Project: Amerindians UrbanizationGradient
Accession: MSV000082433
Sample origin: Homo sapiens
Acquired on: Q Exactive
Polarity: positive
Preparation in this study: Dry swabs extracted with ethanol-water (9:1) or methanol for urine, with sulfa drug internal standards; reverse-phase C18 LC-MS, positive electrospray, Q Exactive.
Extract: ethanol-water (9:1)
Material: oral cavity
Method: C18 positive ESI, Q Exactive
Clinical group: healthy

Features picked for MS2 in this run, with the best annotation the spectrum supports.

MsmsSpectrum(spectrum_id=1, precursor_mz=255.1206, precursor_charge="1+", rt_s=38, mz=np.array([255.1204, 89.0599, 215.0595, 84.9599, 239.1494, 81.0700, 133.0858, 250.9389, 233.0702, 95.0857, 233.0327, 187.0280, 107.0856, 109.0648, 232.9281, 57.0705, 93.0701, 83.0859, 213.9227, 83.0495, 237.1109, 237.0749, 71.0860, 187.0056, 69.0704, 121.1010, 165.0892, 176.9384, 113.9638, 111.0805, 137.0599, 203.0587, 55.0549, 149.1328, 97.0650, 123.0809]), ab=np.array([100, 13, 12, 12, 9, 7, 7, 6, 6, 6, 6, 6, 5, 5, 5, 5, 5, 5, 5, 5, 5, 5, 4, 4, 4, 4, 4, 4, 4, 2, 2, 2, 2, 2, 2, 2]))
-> Ion C11H20NaO5+, likely [M+Na]+ of C11H20O5; structure open.

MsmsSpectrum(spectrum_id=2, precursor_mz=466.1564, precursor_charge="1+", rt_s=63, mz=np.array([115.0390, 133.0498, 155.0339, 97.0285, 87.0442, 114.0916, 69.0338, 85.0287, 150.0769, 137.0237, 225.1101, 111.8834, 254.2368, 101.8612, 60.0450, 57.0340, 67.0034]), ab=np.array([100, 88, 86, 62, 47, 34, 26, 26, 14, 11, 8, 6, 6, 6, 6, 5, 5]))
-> Ion formula C18H28NO13+; adduct and structure open.

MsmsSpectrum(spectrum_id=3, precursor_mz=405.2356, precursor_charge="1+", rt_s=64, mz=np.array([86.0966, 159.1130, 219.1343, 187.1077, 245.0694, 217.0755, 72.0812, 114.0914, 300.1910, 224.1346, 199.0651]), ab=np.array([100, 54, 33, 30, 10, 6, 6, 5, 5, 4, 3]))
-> Ion C17H33N4O7+, likely [M+H]+ of C17H32N4O7; structure open.
Possible structures for C17H32N4O7 [M+H]+ (probability): CC(C)CC(NC(=O)C(NC(=O)C(N)CO)C(C)C)C(=O)NC(CO)C(=O)O 44%; CCC(C)C(NC(=O)C(NC(=O)C(N)CO)C(C)C)C(=O)NC(CO)C(=O)O (in silico) 4%; none of these 52%

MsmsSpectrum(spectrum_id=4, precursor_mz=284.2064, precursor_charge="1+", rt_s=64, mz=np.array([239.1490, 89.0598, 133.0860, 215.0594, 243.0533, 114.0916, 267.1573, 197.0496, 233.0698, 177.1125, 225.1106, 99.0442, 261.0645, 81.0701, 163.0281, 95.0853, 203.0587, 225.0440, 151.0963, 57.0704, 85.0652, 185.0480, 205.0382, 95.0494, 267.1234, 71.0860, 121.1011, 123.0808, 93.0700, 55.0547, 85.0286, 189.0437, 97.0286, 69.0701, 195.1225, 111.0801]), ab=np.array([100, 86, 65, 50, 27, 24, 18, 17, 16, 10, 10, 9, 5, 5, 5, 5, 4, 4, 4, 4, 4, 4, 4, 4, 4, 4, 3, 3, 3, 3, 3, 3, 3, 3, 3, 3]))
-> Ion formula C12H30NO6+; adduct and structure open.

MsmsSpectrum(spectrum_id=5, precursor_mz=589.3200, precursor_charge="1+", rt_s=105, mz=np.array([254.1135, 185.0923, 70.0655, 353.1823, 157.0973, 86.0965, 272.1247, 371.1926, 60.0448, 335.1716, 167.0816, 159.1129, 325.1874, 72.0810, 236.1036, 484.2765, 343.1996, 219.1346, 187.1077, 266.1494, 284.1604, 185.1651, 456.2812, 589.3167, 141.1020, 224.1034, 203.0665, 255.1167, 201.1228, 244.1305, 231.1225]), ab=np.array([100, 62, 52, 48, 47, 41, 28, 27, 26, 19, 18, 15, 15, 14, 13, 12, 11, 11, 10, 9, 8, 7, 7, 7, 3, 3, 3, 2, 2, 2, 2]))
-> Ion C25H45N6O10+, likely [M+H]+ of C25H44N6O10; structure open.

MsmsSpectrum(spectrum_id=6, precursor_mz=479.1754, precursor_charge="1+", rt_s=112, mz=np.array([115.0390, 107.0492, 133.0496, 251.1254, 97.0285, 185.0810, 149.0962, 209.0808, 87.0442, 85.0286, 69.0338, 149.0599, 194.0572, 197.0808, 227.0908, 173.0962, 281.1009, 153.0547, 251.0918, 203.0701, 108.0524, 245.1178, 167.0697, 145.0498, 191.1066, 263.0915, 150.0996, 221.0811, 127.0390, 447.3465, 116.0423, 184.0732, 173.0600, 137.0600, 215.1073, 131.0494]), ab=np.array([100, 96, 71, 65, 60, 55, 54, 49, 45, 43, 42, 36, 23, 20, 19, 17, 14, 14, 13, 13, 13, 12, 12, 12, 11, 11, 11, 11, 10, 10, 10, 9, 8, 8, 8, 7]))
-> Ion formula C20H31O13+; adduct and structure open.

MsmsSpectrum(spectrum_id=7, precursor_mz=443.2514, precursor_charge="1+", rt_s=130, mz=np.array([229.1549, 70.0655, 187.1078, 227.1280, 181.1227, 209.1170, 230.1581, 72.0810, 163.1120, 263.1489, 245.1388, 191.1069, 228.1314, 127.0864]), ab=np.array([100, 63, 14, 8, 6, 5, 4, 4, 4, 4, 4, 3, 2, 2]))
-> Ion C20H35N4O7+, likely [M+H]+ of C20H34N4O7; structure open.
Possible structures for C20H34N4O7 [M+H]+ (probability): CC(C)CC(NC(=O)C1CCCN1C(=O)C(NC(=O)C(N)CC(=O)O)C(C)C)C(=O)O (in silico) 7%; CCC(C)C(NC(=O)C1CCCN1C(=O)C(NC(=O)C(N)CC(=O)O)C(C)C)C(=O)O (in silico) 4%; none of these 89%

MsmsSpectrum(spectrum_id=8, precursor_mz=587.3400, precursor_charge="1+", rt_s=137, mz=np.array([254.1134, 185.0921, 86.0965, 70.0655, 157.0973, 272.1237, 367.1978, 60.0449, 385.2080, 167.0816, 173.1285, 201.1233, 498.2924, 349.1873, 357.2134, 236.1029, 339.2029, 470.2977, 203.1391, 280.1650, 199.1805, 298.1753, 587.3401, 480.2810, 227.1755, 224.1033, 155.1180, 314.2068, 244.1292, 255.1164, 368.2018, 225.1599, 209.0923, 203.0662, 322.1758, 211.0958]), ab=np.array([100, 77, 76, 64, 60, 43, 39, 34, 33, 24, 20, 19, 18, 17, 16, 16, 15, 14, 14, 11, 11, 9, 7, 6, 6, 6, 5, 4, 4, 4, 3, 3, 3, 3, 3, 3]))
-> Ion C26H47N6O9+, likely [M+H]+ of C26H46N6O9; structure open.

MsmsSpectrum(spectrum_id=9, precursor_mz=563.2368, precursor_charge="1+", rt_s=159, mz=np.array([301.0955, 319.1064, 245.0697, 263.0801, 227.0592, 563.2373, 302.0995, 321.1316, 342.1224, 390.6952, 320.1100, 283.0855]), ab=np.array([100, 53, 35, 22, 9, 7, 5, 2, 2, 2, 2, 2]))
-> Formula only (level 4): C32H32F2N2O5, [M+H]+.

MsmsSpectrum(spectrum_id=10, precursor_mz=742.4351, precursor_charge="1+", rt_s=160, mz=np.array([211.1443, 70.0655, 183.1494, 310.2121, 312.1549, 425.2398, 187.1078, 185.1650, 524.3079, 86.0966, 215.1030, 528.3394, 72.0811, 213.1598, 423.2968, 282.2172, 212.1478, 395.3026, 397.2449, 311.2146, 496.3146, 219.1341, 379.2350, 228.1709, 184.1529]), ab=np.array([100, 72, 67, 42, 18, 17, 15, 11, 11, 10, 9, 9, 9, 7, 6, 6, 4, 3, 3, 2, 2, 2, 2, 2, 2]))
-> Ion C34H60N7O11+, likely [M+H]+ of C34H59N7O11; structure open.

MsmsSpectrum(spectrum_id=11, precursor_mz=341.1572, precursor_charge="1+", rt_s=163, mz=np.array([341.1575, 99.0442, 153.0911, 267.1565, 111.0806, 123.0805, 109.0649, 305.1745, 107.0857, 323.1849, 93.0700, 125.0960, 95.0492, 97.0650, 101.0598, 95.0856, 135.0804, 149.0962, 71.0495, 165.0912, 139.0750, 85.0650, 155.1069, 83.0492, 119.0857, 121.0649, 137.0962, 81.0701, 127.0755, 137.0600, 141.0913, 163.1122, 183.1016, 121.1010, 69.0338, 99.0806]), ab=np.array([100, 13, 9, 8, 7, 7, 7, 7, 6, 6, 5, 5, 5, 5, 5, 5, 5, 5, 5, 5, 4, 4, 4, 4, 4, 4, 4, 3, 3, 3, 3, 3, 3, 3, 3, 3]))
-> Ion C15H26NaO7+, likely [M+Na]+ of C15H26O7; structure open. Another ion of the same compound would help confirm this.

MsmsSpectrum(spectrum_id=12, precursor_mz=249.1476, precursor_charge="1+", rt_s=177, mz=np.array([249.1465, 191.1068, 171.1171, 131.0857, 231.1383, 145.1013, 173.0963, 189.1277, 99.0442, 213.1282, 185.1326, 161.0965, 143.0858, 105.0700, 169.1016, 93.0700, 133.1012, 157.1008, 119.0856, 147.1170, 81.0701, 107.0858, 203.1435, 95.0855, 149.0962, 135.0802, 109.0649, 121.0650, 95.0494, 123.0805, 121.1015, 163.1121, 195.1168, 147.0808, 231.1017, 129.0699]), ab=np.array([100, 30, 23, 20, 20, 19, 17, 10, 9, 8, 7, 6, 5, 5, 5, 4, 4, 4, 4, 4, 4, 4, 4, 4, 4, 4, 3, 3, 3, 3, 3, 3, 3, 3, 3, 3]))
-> No annotation.

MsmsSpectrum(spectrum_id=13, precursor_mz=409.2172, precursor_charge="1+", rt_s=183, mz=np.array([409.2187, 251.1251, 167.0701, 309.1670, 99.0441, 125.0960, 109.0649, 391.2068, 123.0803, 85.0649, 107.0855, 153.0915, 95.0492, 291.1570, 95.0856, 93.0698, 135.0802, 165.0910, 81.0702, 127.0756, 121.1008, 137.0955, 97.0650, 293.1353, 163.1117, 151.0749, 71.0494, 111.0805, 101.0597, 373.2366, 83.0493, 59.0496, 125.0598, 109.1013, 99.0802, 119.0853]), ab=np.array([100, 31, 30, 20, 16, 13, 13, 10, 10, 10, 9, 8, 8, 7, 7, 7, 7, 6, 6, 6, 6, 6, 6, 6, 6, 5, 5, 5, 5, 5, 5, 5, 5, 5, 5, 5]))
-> Ion C20H34NaO7+, likely [M+Na]+ of C20H34O7; structure open.
Possible structures for C20H34O7 [M+Na]+ (probability): oleandolide, CC1CC2(CO2)C(=O)C(C)C(O)C(C)C(C)OC(=O)C(C)C(O)C(C)C1O 12%; CCC1OC(=O)C(C)C(O)C(C)C(O)C(C)=CC(C)C(=O)CC(O)C1(C)O 3%; none of these 85%

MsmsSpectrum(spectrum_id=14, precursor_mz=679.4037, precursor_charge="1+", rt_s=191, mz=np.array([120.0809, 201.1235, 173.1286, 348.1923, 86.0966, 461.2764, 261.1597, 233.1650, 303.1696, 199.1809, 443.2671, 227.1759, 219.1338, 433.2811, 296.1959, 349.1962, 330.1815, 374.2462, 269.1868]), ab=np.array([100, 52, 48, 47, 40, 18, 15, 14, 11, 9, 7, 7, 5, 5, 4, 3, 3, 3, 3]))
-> Ion C33H55N6O9+, likely [M+H]+ of C33H54N6O9; structure open.

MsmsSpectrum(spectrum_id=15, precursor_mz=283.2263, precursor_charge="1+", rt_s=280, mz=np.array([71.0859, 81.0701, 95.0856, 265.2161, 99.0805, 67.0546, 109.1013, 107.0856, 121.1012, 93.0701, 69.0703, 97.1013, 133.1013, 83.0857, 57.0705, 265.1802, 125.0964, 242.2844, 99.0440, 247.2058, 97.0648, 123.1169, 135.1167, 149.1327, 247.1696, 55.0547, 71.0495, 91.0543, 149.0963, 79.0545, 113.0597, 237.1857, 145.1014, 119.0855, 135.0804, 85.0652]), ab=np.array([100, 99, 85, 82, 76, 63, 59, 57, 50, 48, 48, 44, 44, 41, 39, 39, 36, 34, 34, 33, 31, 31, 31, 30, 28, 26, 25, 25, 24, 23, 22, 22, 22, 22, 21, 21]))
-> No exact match. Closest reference: FA 18:2;O ([M+H]+ 297.2424), shifted by -14.0157 (-CH2). Likely C17H30O3, observed as [M+H]+. The link is tentative.

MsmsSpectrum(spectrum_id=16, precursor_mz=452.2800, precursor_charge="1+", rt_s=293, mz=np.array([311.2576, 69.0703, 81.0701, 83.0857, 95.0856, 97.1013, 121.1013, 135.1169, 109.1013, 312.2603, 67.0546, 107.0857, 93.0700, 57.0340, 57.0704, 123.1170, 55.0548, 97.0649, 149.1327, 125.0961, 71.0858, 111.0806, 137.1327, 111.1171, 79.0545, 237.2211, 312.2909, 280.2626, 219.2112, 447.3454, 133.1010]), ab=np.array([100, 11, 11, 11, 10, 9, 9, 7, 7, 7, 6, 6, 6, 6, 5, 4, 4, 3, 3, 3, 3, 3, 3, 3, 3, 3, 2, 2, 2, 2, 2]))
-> Ion formula C21H43NO7P+; adduct and structure open. Likely class: Glycerophospholipids.

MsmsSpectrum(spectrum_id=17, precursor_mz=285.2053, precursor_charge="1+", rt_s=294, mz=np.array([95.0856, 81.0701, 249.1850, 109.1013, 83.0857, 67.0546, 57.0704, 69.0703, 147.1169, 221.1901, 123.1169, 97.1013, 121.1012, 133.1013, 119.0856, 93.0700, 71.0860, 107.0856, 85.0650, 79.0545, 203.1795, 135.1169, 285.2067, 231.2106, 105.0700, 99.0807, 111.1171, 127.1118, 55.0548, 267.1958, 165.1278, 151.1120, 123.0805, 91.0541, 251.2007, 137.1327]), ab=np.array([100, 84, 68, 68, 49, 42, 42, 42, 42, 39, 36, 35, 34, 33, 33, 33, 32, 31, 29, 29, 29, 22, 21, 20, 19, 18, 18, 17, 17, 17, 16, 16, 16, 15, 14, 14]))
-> Level 3: related to the [M+H]+ ion of Nephromopsic acid, CCCCCCCCCCCCCC1OC(=O)C(C)C1C(=O)O, with -C3H6 (-42.0470 Da). Likely C16H28O4, observed as [M+H]+. Most simply C3H6 fewer (shorter chain), position undetermined. The scaffold is a hypothesis.

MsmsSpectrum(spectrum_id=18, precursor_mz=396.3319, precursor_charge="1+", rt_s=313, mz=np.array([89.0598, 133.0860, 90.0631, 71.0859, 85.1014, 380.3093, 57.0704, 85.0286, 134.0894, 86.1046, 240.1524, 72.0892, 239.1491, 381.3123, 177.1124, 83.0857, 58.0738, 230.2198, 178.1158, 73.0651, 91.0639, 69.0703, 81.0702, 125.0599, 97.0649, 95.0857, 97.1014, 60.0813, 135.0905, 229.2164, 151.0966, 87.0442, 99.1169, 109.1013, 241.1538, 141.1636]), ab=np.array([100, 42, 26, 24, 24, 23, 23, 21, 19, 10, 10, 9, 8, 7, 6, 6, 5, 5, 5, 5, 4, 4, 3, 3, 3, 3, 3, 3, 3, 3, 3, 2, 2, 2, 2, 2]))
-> Ion C20H46NO6+, likely [M+NH4]+ of C20H42O6; structure open.
Possible structures for C20H42O6 [M+NH4]+ (probability): 2-[2-[2-[2-(2-decoxyethoxy)ethoxy]ethoxy]ethoxy]ethanol, CCCCCCCCCCOCCOCCOCCOCCOCCO 52%; CCCCC(C)CCCCOCCOCCOCCOCCOCCO 6%; CCCCCCC(C)CCOCCOCCOCCOCCOCCO 5%; CC(C)CCCCCCCOCCOCCOCCOCCOCCO 4%; CCCCCC(C)CCCOCCOCCOCCOCCOCCO 4%; none of these 29%
